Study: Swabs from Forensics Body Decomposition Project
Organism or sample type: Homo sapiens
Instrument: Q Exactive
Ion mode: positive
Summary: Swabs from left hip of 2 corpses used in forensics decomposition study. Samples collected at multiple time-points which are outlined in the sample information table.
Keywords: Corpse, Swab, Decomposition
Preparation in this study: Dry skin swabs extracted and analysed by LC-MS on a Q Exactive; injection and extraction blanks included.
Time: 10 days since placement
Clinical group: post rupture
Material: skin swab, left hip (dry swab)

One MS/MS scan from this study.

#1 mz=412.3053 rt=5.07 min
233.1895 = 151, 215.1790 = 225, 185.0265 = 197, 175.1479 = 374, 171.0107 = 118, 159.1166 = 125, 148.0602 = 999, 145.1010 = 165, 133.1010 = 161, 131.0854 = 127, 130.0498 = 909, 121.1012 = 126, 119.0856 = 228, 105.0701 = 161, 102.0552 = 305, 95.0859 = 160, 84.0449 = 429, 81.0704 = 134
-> FA 18:1 amide of glutamic acid, C23H41NO5, [M+H]+ (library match). (N-acyl amide).
Peak formulas, by exact mass: 81.0704 = C6H9+; 84.0449 = C4H6NO+; 95.0859 = C7H11+; 102.0552 = C4H8NO2+; 105.0701 = C8H9+; 119.0856 = C9H11+; 121.1012 = C9H13+; 130.0498 = C5H8NO3+; 131.0854 = C10H11+; 145.1010 = C11H13+; 148.0602 = C5H10NO4+; 159.1166 = C12H15+; 175.1479 = C13H19+; 215.1790 = C16H23+ (loss of C7H19NO5); 233.1895 = C16H25O+ (loss of C7H17NO4)
